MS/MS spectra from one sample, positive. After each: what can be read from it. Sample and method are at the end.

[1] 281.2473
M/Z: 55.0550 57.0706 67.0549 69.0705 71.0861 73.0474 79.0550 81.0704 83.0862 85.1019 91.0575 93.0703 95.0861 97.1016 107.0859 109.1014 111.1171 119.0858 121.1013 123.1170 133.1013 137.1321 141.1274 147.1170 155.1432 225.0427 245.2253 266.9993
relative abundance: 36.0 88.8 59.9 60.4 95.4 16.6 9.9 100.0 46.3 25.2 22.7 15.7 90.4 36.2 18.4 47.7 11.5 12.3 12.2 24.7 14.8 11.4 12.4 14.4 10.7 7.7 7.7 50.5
ion: [C4H7+] [C4H9+] [C5H7+] [C5H9+] [C5H11+] - [C6H7+] [C6H9+] [C6H11+] [C6H13+] - [C7H9+] [C7H11+] [C7H13+] [C8H11+] [C8H13+] [C8H15+] [C9H11+] [C9H13+] [C9H15+] [C10H13+] [C10H17+] [C9H17O+] [C11H15+] [C10H19O+] - - -
-> The ion is C18H33O2+. Class: Fatty Acyls. Retention time: 358 s.
Possible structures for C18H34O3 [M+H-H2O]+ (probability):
- 10-Oxooctadecanoic acid, CCCCCCCCC(=O)CCCCCCCCC(=O)O, p=0.30
- FA 18:1+1O, CCCCCCCCC1OC1CCCCCCCC(=O)O, p=0.03
- other, p=0.67

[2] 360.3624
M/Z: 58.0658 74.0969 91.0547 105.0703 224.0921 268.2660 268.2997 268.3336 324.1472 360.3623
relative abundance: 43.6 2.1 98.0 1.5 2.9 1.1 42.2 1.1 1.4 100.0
ion: [C3H8N+] - [C7H7+] - - - [C18H38N+ (loss of C7H8)] - - [C25H46N+ precursor]
-> Cetalkonium, CCCCCCCCCCCCCCCC[N+](C)(C)Cc1ccccc1 or a close isomer (C25H46N, [M]+). Class: Benzene and substituted derivatives. Retention time: 338 s.
Possible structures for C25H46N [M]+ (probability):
- Cetalkonium, CCCCCCCCCCCCCCCC[N+](C)(C)Cc1ccccc1, p=0.97
- other, p=0.03

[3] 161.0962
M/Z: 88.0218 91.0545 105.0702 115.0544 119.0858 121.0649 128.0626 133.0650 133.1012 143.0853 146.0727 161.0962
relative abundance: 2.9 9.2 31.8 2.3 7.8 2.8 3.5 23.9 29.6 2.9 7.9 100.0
ion: - [C7H7+ (loss of C4H6O)] [C8H9+ (loss of C3H4O)] [C9H7+ (loss of C2H6O)] [C9H11+ (loss of C2H2O)] [C8H9O+ (loss of C3H4)] [C10H8+•] [C9H9O+ (loss of C2H4)] [C10H13+ (loss of CO)] [C11H11+ (loss of H2O)] [C10H10O+•] [C11H13O+ precursor]
-> The ion is C11H13O+. Retention time: 343 s.

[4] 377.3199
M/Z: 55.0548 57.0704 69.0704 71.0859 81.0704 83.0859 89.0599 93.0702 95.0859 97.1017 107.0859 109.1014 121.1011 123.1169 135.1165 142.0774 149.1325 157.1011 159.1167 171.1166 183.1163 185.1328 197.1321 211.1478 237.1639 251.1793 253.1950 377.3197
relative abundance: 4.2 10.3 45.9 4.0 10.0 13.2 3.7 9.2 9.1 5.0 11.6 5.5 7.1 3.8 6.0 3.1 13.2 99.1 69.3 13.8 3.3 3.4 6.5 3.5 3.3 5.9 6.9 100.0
ion: [C4H7+] [C4H9+] [C5H9+] [C5H11+] [C6H9+] [C6H11+] - [C7H9+] [C7H11+] [C7H13+] [C8H11+] [C8H13+] [C9H13+] - [C10H15+] - [C11H17+] [C12H13+] [C12H15+] [C13H15+] - - [C15H17+] - - [C19H23+] [C19H25+] [C28H41+ precursor]
-> The ion is C28H41+. Retention time: 365 s.
Possible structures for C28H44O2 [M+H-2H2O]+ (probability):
- CC1=C(C=CC2=CCCC3(C)C2CCC3C(C)C=CC(C)C(C)C)CC(O)CC1O, p=0.06
- CC(C)C(C)C=CC(C)C1CCC2C3=C(CCC21C)C1(C)CCC(O)CC1(O)C=C3 (in silico), p=0.05
- other, p=0.89

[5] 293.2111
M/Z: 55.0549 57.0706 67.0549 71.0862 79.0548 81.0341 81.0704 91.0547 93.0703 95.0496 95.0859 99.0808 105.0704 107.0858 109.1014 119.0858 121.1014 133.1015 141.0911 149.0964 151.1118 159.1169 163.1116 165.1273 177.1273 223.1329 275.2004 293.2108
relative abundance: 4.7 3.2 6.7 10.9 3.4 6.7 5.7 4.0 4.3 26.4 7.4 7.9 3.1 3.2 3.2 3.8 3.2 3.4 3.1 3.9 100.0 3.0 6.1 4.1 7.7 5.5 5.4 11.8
ion: [C4H7+] - [C5H7+] [C5H11+] - [C5H5O+] [C6H9+] - [C7H9+] [C6H7O+] [C7H11+] [C6H11O+] - - - - - - - - [C10H15O+] - [C11H15O+] [C11H17O+] [C12H17O+] [C13H19O3+ (loss of C5H10)] [C18H27O2+ (loss of H2O)] [C18H29O3+ precursor]
-> The ion is C18H29O3+. Retention time: 354 s.

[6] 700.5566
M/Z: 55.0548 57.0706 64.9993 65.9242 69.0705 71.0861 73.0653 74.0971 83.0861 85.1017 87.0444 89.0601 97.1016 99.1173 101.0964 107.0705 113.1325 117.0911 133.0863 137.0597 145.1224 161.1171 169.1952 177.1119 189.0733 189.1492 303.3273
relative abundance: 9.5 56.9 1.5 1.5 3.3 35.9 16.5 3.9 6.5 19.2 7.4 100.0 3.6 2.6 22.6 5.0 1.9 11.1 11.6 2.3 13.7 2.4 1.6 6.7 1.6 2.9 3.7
ion: [C4H7+] [C4H9+] - - - [C5H11+] [C4H9O+] - [C6H11+] [C6H13+] [C4H7O2+] [C4H9O2+] - - [C6H13O+] [C4H11O3+] - [C6H13O2+] [C6H13O3+] - [C8H17O2+] - - [C8H17O4+] - - -
-> Likely formula C36H74O11 ([M+NH4]+, ion C36H78NO11+). Class: Organooxygen compounds. Retention time: 378 s.
Possible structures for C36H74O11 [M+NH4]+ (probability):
- CCCCCCCCCCCCCCCCOCCOCCOCCOCCOCCOCCOCCOCCOCCOCCO, p=0.51
- other, p=0.49

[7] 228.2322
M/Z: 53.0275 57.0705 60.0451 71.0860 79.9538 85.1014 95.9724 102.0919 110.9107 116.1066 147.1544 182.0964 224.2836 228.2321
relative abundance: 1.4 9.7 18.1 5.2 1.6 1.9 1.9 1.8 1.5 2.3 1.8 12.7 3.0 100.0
ion: - [C4H9+] [C2H6NO+] [C5H11+] - [C6H13+] - [C5H12NO+] - [C6H14NO+] - - - [C14H30NO+ precursor]
-> Likely formula C14H29NO ([M+H]+, ion C14H30NO+). Retention time: 357 s.
Possible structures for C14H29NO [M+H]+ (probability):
- N-dodecylacetamide, CCCCCCCCCCCCNC(C)=O, p=0.38
- other, p=0.62

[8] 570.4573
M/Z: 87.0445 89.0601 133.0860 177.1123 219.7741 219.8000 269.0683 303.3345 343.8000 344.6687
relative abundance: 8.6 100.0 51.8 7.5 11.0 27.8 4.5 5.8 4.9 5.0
ion: [C4H7O2+] [C4H9O2+] [C6H13O3+] [C8H17O4+] - - - - - -
-> Likely formula C29H60O9 ([M+NH4]+, ion C29H64NO9+). Class: Organooxygen compounds. Retention time: 359 s.
Possible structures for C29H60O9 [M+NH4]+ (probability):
- CCCCCCCCCCCC(C)OCCOCCOCCOCCOCCOCCOCCOCCO, p=0.26
- CCCCCCCCCCCCCOCCOCCOCCOCCOCCOCCOCCOCCO, p=0.14
- CCCCCCCCCCC(CC)OCCOCCOCCOCCOCCOCCOCCOCCO (in silico), p=0.04
- CCCCCCC(CCCCCC)OCCOCCOCCOCCOCCOCCOCCOCCO (in silico), p=0.03
- other, p=0.53

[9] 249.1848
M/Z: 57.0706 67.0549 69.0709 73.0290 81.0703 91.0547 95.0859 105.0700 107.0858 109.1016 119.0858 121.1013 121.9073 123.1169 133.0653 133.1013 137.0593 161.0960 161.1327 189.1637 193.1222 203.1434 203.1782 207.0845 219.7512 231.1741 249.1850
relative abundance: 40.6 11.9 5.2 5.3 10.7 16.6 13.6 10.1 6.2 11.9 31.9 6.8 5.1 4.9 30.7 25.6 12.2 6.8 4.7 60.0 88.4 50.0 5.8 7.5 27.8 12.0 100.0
ion: [C4H9+] [C5H7+] [C5H9+] [C3H5O2+] [C6H9+] [C7H7+] [C7H11+] [C8H9+] [C8H11+] [C8H13+] [C9H11+] [C9H13+] - [C9H15+] [C9H9O+] [C10H13+] [C8H9O2+] [C11H13O+ (loss of C5H12O)] [C12H17+ (loss of C4H8O2)] [C14H21+ (loss of C2H4O2)] [C12H17O2+ (loss of C4H8)] [C14H19O+ (loss of C2H6O)] - - - [C16H23O+ (loss of H2O)] [C16H25O2+ precursor]
-> Likely formula C16H24O2 ([M+H]+, ion C16H25O2+). Retention time: 341 s.

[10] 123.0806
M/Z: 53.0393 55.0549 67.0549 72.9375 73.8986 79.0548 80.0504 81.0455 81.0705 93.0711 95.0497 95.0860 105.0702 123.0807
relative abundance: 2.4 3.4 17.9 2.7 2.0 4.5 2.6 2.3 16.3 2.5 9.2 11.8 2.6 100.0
ion: [C4H5+ (loss of C4H6O)] [C4H7+ (loss of C4H4O)] [C5H7+ (loss of C3H4O)] - - [C6H7+ (loss of C2H4O)] - - [C6H9+ (loss of C2H2O)] [C7H9+ (loss of CH2O)] [C6H7O+ (loss of C2H4)] [C7H11+ (loss of CO)] [C8H9+ (loss of H2O)] [C8H11O+ precursor]
-> The ion is C8H11O+. Retention time: 338 s.

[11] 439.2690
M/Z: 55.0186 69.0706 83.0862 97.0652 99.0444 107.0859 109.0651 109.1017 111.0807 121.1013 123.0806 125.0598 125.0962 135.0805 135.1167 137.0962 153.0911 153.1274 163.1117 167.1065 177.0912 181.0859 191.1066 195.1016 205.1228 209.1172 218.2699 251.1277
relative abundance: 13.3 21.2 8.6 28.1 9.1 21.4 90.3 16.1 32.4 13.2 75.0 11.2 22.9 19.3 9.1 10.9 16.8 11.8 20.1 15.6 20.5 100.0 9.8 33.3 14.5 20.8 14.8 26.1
ion: [C3H3O+] [C5H9+] [C6H11+] [C6H9O+] [C5H7O2+] [C8H11+] [C7H9O+] [C8H13+] [C7H11O+] [C9H13+] [C8H11O+] [C7H9O2+] [C8H13O+] [C9H11O+] [C10H15+] [C9H13O+] [C9H13O2+] [C10H17O+] [C11H15O+] [C10H15O2+] [C11H13O2+] [C10H13O3+] [C12H15O2+] [C11H15O3+] [C13H17O2+] [C12H17O3+] - [C14H19O4+]
-> The ion is C24H39O7+. Retention time: 338 s.

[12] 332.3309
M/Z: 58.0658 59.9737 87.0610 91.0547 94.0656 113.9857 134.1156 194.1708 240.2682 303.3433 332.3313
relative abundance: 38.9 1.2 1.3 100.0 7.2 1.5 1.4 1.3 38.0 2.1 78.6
ion: [C3H8N+] - - [C7H7+] [C6H8N+] - - - [C16H34N+ (loss of C7H8)] - [C23H42N+ precursor]
-> Benzyl-dimethyl-tetradecylammonium, CCCCCCCCCCCCCC[N+](C)(C)Cc1ccccc1 or a close isomer (C23H42N, [M]+). Class: Benzene and substituted derivatives. Retention time: 386 s.
Possible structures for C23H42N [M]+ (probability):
- Benzyl-dimethyl-tetradecylammonium, CCCCCCCCCCCCCC[N+](C)(C)Cc1ccccc1, p=0.96
- other, p=0.04

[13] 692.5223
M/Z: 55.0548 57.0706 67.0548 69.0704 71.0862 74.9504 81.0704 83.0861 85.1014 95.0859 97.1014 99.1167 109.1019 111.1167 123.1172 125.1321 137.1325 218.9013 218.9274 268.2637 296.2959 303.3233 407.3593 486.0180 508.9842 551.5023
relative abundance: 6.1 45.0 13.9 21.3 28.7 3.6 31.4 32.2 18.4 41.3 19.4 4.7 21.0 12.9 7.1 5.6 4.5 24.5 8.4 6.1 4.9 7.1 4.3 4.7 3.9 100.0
ion: [C4H7+] [C4H9+] [C5H7+] [C5H9+] [C5H11+] - [C6H9+] [C6H11+] [C6H13+] [C7H11+] [C7H13+] [C7H15+] [C8H13+] [C8H15+] [C9H15+] [C9H17+] [C10H17+] - - [C17H34NO+] [C19H38NO+] - - - - -
-> Lipid: PE 32:0 (C37H74NO8P, [M+H]+). Retention time: 356 s.

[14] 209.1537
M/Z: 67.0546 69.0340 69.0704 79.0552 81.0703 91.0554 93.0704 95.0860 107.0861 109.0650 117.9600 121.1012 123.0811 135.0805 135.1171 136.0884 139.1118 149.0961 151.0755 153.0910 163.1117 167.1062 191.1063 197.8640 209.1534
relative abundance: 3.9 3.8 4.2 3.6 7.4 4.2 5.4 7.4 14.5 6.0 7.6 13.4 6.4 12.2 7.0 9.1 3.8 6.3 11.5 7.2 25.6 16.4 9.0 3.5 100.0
ion: [C5H7+] [C4H5O+] [C5H9+] [C6H7+] [C6H9+] [C7H7+] [C7H9+] [C7H11+] [C8H11+] [C7H9O+] - [C9H13+ (loss of C4H8O2)] [C8H11O+ (loss of C5H10O)] [C9H11O+ (loss of C4H10O)] [C10H15+ (loss of C3H6O2)] [C9H12O+•] [C9H15O+ (loss of C4H6O)] [C10H13O+ (loss of C3H8O)] [C9H11O2+ (loss of C4H10)] [C9H13O2+ (loss of C4H8)] [C11H15O+ (loss of C2H6O)] [C10H15O2+ (loss of C3H6)] - - [C13H21O2+ precursor]
-> The ion is C13H21O2+. Retention time: 338 s.

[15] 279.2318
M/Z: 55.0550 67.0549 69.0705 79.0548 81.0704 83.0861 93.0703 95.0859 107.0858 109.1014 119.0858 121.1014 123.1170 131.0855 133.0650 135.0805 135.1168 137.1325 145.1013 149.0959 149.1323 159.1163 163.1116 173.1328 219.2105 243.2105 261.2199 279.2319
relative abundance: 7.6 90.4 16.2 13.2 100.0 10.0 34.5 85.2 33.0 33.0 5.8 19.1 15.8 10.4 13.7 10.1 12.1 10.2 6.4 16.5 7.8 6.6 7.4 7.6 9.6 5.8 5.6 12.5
ion: [C4H7+] [C5H7+] [C5H9+] [C6H7+] [C6H9+] [C6H11+] [C7H9+] [C7H11+] [C8H11+] [C8H13+] [C9H11+] [C9H13+] [C9H15+] [C10H11+] [C9H9O+] [C9H11O+] [C10H15+] [C10H17+] [C11H13+] [C10H13O+] [C11H17+] - [C11H15O+] - [C16H27+ (loss of C2H4O2)] [C18H27+ (loss of 2 H2O)] - [C18H31O2+ precursor]
-> The ion is C18H31O2+. Class: Fatty Acyls. Retention time: 340 s.

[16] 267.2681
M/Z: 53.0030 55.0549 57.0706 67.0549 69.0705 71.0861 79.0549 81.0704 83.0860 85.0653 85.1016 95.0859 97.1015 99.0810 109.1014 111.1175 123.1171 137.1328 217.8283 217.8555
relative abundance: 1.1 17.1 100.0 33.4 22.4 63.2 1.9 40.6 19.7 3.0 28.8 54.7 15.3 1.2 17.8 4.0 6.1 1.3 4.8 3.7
ion: - [C4H7+] [C4H9+] [C5H7+] [C5H9+] [C5H11+] - [C6H9+] [C6H11+] - [C6H13+] [C7H11+] [C7H13+] - [C8H13+] - [C9H15+] - - -
-> The ion is C18H35O+. Class: Fatty Acyls. Retention time: 379 s.

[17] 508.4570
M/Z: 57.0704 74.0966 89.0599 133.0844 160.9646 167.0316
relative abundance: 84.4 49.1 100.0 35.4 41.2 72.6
ion: [C4H9+] - - - - -
-> The ion is C28H62NO6+. Class: Organooxygen compounds. Retention time: 384 s.

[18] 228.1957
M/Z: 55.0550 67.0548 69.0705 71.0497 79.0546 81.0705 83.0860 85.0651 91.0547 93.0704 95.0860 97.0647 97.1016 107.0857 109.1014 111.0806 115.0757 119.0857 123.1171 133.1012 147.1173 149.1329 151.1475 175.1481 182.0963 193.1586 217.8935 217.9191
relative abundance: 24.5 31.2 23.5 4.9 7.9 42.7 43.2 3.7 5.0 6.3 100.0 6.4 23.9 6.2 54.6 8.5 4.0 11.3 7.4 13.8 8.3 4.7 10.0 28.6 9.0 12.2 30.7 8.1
ion: [C4H7+] [C5H7+] [C5H9+] [C4H7O+] [C6H7+] [C6H9+] [C6H11+] - [C7H7+] [C7H9+] [C7H11+] [C6H9O+] [C7H13+] [C8H11+] [C8H13+] [C7H11O+] [C6H11O2+] [C9H11+] [C9H15+] [C10H13+ (loss of C3H13NO2)] [C11H15+ (loss of C2H11NO2)] [C11H17+ (loss of C2H9NO2)] - [C13H19+ (loss of 2 H2O + NH3)] - [C13H21O+ (loss of H2O + NH3)] - -
-> The ion is C13H26NO2+. Class: Fatty Acyls. Retention time: 376 s.

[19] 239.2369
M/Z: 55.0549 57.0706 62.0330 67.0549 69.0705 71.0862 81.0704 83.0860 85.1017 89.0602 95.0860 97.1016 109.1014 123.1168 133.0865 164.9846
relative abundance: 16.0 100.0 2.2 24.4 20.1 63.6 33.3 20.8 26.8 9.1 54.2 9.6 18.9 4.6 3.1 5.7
ion: [C4H7+] [C4H9+] - [C5H7+] [C5H9+] [C5H11+] [C6H9+] [C6H11+] [C6H13+] - [C7H11+] [C7H13+] [C8H13+] [C9H15+] - -
-> The ion is C16H31O+. Class: Fatty Acyls. Retention time: 368 s.

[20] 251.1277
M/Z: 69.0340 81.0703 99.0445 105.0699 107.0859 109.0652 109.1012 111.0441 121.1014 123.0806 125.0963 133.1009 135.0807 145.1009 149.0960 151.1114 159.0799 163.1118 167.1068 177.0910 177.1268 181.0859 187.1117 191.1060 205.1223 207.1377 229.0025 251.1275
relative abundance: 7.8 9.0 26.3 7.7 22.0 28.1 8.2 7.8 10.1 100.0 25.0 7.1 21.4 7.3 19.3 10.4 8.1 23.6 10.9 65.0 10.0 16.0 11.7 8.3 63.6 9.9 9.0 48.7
ion: [C4H5O+] [C6H9+] [C5H7O2+] [C8H9+] [C8H11+] [C7H9O+] [C8H13+] [C6H7O2+] [C9H13+] [C8H11O+] - [C10H13+] [C9H11O+] [C11H13+] [C10H13O+] [C10H15O+] [C11H11O+ (loss of C3H8O3)] [C11H15O+ (loss of C3H4O3)] [C10H15O2+ (loss of C4H4O2)] [C11H13O2+ (loss of C3H6O2)] - - [C13H15O+ (loss of CH2O2 + H2O)] - [C13H17O2+ (loss of CH2O2)] [C13H19O2+ (loss of CO2)] - [C14H19O4+ precursor]
-> Level 3: related to the [M+H]+ ion of 1,2-Dihydro-alpha-santonin, CC1=C2C3OC(=O)C(C)C3CCC2(C)CCC1=O, with +O -CH2 (+1.9793 Da). Likely C14H18O4, observed as [M+H]+. The link is tentative. Retention time: 338 s.

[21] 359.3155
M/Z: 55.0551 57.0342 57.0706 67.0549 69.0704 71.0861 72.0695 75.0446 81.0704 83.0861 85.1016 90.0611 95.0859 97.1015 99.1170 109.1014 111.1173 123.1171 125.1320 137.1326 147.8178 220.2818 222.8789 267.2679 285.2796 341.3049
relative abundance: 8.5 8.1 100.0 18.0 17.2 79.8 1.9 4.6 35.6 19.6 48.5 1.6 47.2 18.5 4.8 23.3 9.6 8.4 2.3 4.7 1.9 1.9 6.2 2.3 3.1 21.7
ion: [C4H7+] [C3H5O+] [C4H9+] [C5H7+] [C5H9+] [C5H11+] - [C3H7O2+] [C6H9+] [C6H11+] [C6H13+] - [C7H11+] [C7H13+] [C7H15+] [C8H13+] [C8H15+] [C9H15+] - [C10H17+] - - - - - [C21H41O3+ (loss of H2O)]
-> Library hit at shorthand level: MG 18:0 | C21H42O4 | [M+H]+. Branching and the place of the chain on the backbone are not determined. (monoacylglycerol). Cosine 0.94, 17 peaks. Retention time: 377 s.

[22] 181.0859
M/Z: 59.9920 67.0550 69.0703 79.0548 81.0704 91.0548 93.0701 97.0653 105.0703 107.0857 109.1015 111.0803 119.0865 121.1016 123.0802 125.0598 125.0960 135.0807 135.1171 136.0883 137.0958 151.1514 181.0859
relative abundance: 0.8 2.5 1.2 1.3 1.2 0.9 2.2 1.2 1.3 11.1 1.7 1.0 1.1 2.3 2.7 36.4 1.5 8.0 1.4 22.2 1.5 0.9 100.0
ion: - [C5H7+] - - - - [C7H9+ (loss of C3H4O3)] - - [C8H11+ (loss of C2H2O3)] [C8H13+ (loss of C2O3)] - - - [C8H11O+ (loss of C2H2O2)] [C7H9O2+ (loss of C3H4O)] - [C9H11O+ (loss of CH2O2)] - [C9H12O+•] [C9H13O+ (loss of CO2)] - [C10H13O3+ precursor]
-> The ion is C10H13O3+. Retention time: 339 s.

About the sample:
Listed for the study as a whole: Botrytis cinerea, Bacillus subtilis
Acquired on: Q Exactive HF
Run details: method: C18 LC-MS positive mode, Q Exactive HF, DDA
Project: Botrytis-Bacillus - Interaction
